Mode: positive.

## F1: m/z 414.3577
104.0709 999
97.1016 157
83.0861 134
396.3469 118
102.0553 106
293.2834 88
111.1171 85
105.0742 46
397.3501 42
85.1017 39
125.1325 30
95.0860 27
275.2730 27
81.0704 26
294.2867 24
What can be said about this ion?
Ion formula C24H48NO4+; adduct and structure open. Likely class: Carboxylic acids and derivatives. Retention 341 s.
Peaks: m/z 396.3469 C24H46NO3+ (loss of H2O); m/z 293.2834 C20H37O+; m/z 111.1171 C8H15+; m/z 104.0709 C4H10NO2+; m/z 102.0553 C4H8NO2+; m/z 97.1016 C7H13+; m/z 83.0861 C6H11+

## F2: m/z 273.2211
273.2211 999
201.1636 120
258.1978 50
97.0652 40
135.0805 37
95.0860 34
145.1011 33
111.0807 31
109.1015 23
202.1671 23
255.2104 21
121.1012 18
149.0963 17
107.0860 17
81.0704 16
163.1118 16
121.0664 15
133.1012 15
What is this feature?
C19H29O+; most likely C19H28O as [M+H]+. No structure assigned. Retention 342 s.
Peaks: m/z 273.2211 C19H29O+ precursor; m/z 258.1978 C18H26O+•; m/z 255.2104 C19H27+ (loss of H2O); m/z 201.1636 C15H21+ (loss of C4H8O); m/z 163.1118 C11H15O+; m/z 149.0963 C10H13O+; m/z 145.1011 C11H13+; m/z 135.0805 C9H11O+; m/z 133.1012 C10H13+; m/z 111.0807 C7H11O+; m/z 109.1015 C8H13+; m/z 107.0860 C8H11+; m/z 97.0652 C6H9O+; m/z 95.0860 C7H11+; m/z 81.0704 C6H9+

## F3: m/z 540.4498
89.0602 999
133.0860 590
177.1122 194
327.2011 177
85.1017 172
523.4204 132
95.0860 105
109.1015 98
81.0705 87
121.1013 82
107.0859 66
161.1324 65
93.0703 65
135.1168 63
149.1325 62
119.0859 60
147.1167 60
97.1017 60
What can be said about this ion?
C28H62NO8+; most likely C28H58O8 as [M+NH4]+. No structure assigned. Likely class: Organooxygen compounds. Retention 342 s.
Peaks: m/z 523.4204 C28H59O8+ (loss of NH3); m/z 327.2011 C14H31O8+; m/z 161.1324 C12H17+; m/z 149.1325 C11H17+; m/z 147.1167 C11H15+; m/z 135.1168 C10H15+; m/z 119.0859 C9H11+; m/z 109.1015 C8H13+; m/z 107.0859 C8H11+; m/z 97.1017 C7H13+; m/z 95.0860 C7H11+; m/z 93.0703 C7H9+; m/z 85.1017 C6H13+; m/z 81.0705 C6H9+
Possible structures for C28H58O8 [M+NH4]+ (probability): CCCCCCCCCCCCCCOCCOCCOCCOCCOCCOCCOCCO (52%); other (48%)

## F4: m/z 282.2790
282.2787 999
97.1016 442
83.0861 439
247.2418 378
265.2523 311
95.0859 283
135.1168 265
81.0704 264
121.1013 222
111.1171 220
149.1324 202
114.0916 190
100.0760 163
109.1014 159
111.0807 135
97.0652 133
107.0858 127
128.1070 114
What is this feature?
Ion formula C18H36NO+; adduct and structure open. Likely class: Fatty Acyls. Retention 341 s.
Peaks: m/z 282.2787 C18H36NO+ precursor; m/z 265.2523 C18H33O+ (loss of NH3); m/z 247.2418 C18H31+ (loss of H2O + NH3); m/z 149.1324 C11H17+; m/z 135.1168 C10H15+; m/z 128.1070 C7H14NO+; m/z 114.0916 C6H12NO+; m/z 111.1171 C8H15+; m/z 111.0807 C7H11O+; m/z 109.1014 C8H13+; m/z 107.0858 C8H11+; m/z 100.0760 C5H10NO+; m/z 97.1016 C7H13+; m/z 97.0652 C6H9O+; m/z 95.0859 C7H11+; m/z 83.0861 C6H11+; m/z 81.0704 C6H9+

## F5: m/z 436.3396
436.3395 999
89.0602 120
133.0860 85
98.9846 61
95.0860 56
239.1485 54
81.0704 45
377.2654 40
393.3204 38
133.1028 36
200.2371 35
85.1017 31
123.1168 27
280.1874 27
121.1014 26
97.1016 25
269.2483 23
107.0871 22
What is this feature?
C24H47NNaO4+; most likely C24H47NO4 as [M+Na]+. No structure assigned. Likely class: Carboxylic acids and derivatives. Another ion of the same compound would help confirm this. Retention 341 s.
Peaks: m/z 436.3395 C24H47NNaO4+ precursor; m/z 377.2654 C21H38NaO4+ (loss of C3H9N); m/z 269.2483 C17H33O2+; m/z 200.2371 C13H30N+; m/z 123.1168 C9H15+; m/z 97.1016 C7H13+; m/z 95.0860 C7H11+; m/z 85.1017 C6H13+; m/z 81.0704 C6H9+

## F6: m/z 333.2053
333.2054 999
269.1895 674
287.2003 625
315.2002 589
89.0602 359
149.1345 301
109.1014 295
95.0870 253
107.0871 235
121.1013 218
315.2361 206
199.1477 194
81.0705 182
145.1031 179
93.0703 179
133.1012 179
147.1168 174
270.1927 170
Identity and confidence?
C20H29O4+; most likely C20H28O4 as [M+H]+. No structure assigned. Retention 339 s.
Peaks: m/z 333.2054 C20H29O4+ precursor; m/z 287.2003 C19H27O2+ (loss of CH2O2); m/z 269.1895 C19H25O+ (loss of CH2O2 + H2O); m/z 199.1477 C15H19+; m/z 147.1168 C11H15+; m/z 133.1012 C10H13+; m/z 109.1014 C8H13+; m/z 93.0703 C7H9+; m/z 81.0705 C6H9+

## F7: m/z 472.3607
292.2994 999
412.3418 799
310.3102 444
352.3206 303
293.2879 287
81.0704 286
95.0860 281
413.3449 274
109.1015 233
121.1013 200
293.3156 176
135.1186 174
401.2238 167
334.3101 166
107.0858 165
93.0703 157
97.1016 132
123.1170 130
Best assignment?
C26H50NO6+; most likely C26H49NO6 as [M+H]+. No structure assigned. Likely class: Carboxylic acids and derivatives. Retention 348 s.
Peaks: m/z 412.3418 C24H46NO4+ (loss of C2H4O2); m/z 352.3206 C22H42NO2+; m/z 334.3101 C22H40NO+; m/z 310.3102 C20H40NO+; m/z 292.2994 C20H38N+; m/z 123.1170 C9H15+; m/z 109.1015 C8H13+; m/z 107.0858 C8H11+; m/z 97.1016 C7H13+; m/z 95.0860 C7H11+; m/z 93.0703 C7H9+; m/z 81.0704 C6H9+

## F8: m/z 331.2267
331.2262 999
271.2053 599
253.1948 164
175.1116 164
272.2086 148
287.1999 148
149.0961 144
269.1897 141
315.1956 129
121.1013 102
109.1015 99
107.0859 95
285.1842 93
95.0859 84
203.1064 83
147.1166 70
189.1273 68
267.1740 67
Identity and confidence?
C21H31O3+; most likely C21H30O3 as [M+H]+. No structure assigned. Retention 345 s.
Peaks: m/z 331.2262 C21H31O3+ precursor; m/z 315.1956 C20H27O3+ (loss of CH4); m/z 287.1999 C19H27O2+ (loss of C2H4O); m/z 285.1842 C19H25O2+ (loss of C2H6O); m/z 271.2053 C19H27O+ (loss of C2H4O2); m/z 269.1897 C19H25O+ (loss of C2H6O2); m/z 267.1740 C19H23O+ (loss of C2H8O2); m/z 253.1948 C19H25+ (loss of C2H6O3); m/z 203.1064 C13H15O2+; m/z 189.1273 C13H17O+; m/z 175.1116 C12H15O+; m/z 149.0961 C10H13O+; m/z 147.1166 C11H15+; m/z 109.1015 C8H13+; m/z 107.0859 C8H11+; m/z 95.0859 C7H11+
Possible structures for C21H30O3 [M+H]+ (probability): COC(=O)C1(C)CCCC2(C)C3CC4C(=O)CC3(C=C4C)CCC12 (19%); COC(=O)C1(C)CCCC2(C)C1CCC13C=CC1C1(CCC23)CO1 (8%); COC(=O)C1(C)CCCC2(C)C1CCC13CC4OC=CC41CCC23 (7%); C=C1C(=O)C23CCC1CC2C1(C)CCCC(C)(C(=O)OC)C1CC3 (6%); 15-Oxo-kaur-16-en-19-oic acid methyl ester, C=C1C(=O)C23CCC4C(C)(C(=O)OC)CCCC4(C)C2CCC1C3 (5%); other (55%)

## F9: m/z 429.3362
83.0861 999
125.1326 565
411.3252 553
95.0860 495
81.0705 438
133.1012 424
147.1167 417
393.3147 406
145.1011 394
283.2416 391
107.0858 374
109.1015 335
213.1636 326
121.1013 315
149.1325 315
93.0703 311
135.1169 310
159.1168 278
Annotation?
C28H45O3+; most likely C28H44O3 as [M+H]+. No structure assigned. Retention 343 s.
Peaks: m/z 411.3252 C28H43O2+ (loss of H2O); m/z 393.3147 C28H41O+ (loss of 2 H2O); m/z 283.2416 C21H31+; m/z 213.1636 C16H21+; m/z 159.1168 C12H15+; m/z 149.1325 C11H17+; m/z 147.1167 C11H15+; m/z 145.1011 C11H13+; m/z 135.1169 C10H15+; m/z 133.1012 C10H13+; m/z 125.1326 C9H17+; m/z 109.1015 C8H13+; m/z 107.0858 C8H11+; m/z 95.0860 C7H11+; m/z 93.0703 C7H9+; m/z 83.0861 C6H11+; m/z 81.0705 C6H9+

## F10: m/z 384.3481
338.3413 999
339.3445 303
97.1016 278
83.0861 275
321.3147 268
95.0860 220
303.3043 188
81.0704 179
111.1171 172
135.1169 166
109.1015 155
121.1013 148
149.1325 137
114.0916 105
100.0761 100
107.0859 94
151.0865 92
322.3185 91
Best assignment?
C23H46NO3+; most likely C23H45NO3 as [M+H]+. No structure assigned. Retention 348 s.
Peaks: m/z 338.3413 C22H44NO+ (loss of CH2O2); m/z 321.3147 C22H41O+ (loss of CH5NO2); m/z 303.3043 C22H39+ (loss of CH7NO3); m/z 149.1325 C11H17+; m/z 135.1169 C10H15+; m/z 114.0916 C6H12NO+; m/z 111.1171 C8H15+; m/z 109.1015 C8H13+; m/z 107.0859 C8H11+; m/z 100.0761 C5H10NO+; m/z 97.1016 C7H13+; m/z 95.0860 C7H11+; m/z 83.0861 C6H11+; m/z 81.0704 C6H9+
Possible structures for C23H45NO3 [M+H]+ (probability): 23-amino-23-oxotricosanoic acid, NC(=O)CCCCCCCCCCCCCCCCCCCCCC(=O)O (14%); other (86%)

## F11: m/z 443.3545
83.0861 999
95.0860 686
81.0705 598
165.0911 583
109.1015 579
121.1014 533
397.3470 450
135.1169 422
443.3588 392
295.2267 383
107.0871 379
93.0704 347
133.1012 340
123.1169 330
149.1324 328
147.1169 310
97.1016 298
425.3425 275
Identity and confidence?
Tentative composition C29H47O3+. Another ion of the same compound would help confirm this. Retention 346 s.
Peaks: m/z 425.3425 C29H45O2+ (loss of H2O); m/z 397.3470 C28H45O+ (loss of CH2O2); m/z 295.2267 C18H31O3+; m/z 165.0911 C10H13O2+; m/z 149.1324 C11H17+; m/z 147.1169 C11H15+; m/z 135.1169 C10H15+; m/z 133.1012 C10H13+; m/z 123.1169 C9H15+; m/z 109.1015 C8H13+; m/z 97.1016 C7H13+; m/z 95.0860 C7H11+; m/z 93.0704 C7H9+; m/z 83.0861 C6H11+; m/z 81.0705 C6H9+

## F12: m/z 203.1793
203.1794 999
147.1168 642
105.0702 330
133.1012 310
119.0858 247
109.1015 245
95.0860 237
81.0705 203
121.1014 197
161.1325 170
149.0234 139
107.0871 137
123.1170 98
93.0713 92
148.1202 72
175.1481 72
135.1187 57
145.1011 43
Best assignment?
Ion formula C15H23+; adduct and structure open. Retention 343 s.
Peaks: m/z 203.1794 C15H23+ precursor; m/z 175.1481 C13H19+ (loss of C2H4); m/z 161.1325 C12H17+ (loss of C3H6); m/z 147.1168 C11H15+ (loss of C4H8); m/z 145.1011 C11H13+ (loss of C4H10); m/z 133.1012 C10H13+ (loss of C5H10); m/z 123.1170 C9H15+ (loss of C6H8); m/z 119.0858 C9H11+ (loss of C6H12); m/z 109.1015 C8H13+ (loss of C7H10); m/z 105.0702 C8H9+ (loss of C7H14); m/z 95.0860 C7H11+; m/z 81.0705 C6H9+

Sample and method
Species named by the depositors: Homo sapiens
Instrument: Q Exactive
Preparation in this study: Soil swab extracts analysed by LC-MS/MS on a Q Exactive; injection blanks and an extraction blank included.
Health: post rupture
Treatment: corpse decomposition
Time: 8 days since placement
Material: soil beneath corpse left hip
Setting: pine forest
Dataset: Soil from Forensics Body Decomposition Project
Tags: Corpse, Swab, Decomposition
